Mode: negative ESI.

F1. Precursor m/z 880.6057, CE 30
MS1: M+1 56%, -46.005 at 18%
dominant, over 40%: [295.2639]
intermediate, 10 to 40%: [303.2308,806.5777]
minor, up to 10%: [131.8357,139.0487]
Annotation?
The ion is C49H87NO10P-. Likely class: Glycerophospholipids. Confidence 0.98. Elutes at 12.5 min.
Peak formulas, by exact mass: 295.2639 C19H35O2-

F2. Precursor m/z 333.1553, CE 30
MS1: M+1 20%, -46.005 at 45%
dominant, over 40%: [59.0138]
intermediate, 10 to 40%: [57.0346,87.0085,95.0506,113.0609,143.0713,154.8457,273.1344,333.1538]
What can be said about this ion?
The ion is C15H25O8-. Confidence 0.98. Elutes at 12.5 min.
Peak formulas, by exact mass: 57.0346 C3H5O-; 59.0138 C2H3O2-; 87.0085 C3H3O3-; 95.0506 C6H7O-; 113.0609 C6H9O2-; 143.0713 C7H11O3-; 273.1344 C13H21O6-; 333.1538 C15H25O8- (precursor)

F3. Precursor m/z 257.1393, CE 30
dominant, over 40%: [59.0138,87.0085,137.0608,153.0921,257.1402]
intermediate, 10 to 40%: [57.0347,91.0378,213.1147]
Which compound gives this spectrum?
The ion is C13H21O5-. Confidence 1.00. Elutes at 12.5 min.
Peak formulas, by exact mass: 57.0347 C3H5O-; 59.0138 C2H3O2-; 87.0085 C3H3O3-; 137.0608 C8H9O2-; 153.0921 C9H13O2-; 257.1402 C13H21O5- (precursor)

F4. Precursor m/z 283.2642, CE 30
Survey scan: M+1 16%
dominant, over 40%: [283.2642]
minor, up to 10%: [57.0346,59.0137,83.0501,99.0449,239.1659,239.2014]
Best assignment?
The ion is C18H35O2-. Likely class: Fatty Acyls. Possibly formed in the source. Confidence 1.00. Elutes at 12.5 min.
Peak formulas, by exact mass: 57.0346 C3H5O-; 59.0137 C2H3O2-; 83.0501 C5H7O-; 99.0449 C5H7O2-; 239.2014 C15H27O2-; 283.2642 C18H35O2- (precursor)

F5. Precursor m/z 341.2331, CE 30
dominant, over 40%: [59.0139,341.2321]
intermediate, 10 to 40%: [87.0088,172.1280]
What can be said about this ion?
The ion is C19H33O5-. Confidence 0.91. Elutes at 12.5 min.
Peak formulas, by exact mass: 59.0139 C2H3O2-; 87.0088 C3H3O3-; 341.2321 C19H33O5- (precursor)

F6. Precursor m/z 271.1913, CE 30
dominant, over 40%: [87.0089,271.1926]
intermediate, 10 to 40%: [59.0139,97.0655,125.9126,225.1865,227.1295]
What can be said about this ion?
The ion is C15H27O4-. Confidence 0.98. Elutes at 12.5 min.
Peak formulas, by exact mass: 59.0139 C2H3O2-; 87.0089 C3H3O3-; 97.0655 C6H9O-; 225.1865 C14H25O2-; 227.1295 C12H19O4-; 271.1926 C15H27O4- (precursor)

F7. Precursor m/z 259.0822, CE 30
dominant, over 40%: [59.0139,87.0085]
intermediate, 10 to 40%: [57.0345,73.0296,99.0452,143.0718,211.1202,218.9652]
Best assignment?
The ion is C11H15O7-. Confidence 0.99. Elutes at 12.5 min.
Peak formulas, by exact mass: 57.0345 C3H5O-; 59.0139 C2H3O2-; 73.0296 C3H5O2-; 87.0085 C3H3O3-; 99.0452 C5H7O2-; 143.0718 C7H11O3-

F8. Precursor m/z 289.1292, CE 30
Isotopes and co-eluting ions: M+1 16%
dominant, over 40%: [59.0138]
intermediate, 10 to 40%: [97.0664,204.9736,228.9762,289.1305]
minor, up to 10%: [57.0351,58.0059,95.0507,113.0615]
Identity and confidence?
Tentative composition C13H21O7-. Confidence 0.80. Elutes at 12.5 min.
Peak formulas, by exact mass: 57.0351 C3H5O-; 59.0138 C2H3O2-; 95.0507 C6H7O-; 97.0664 C6H9O-; 113.0615 C6H9O2-; 289.1305 C13H21O7- (precursor)

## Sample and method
Organism: Caenorhabditis elegans
MS platform: Thermo Orbitrap ID-X Tribrid
Run details: material: whole worms (day 1 adults); medium: NGM plates with OP50, 51 mM NaCl; genotype: osm-8(dr170) mutant; time: day 1 adult; method: negative mode lipidomics, C18; chromatography: Reversed phase; Thermo Accucore Vanquish C18+ UHPLC (100 x 2.1mm, 1.5um)
Dataset: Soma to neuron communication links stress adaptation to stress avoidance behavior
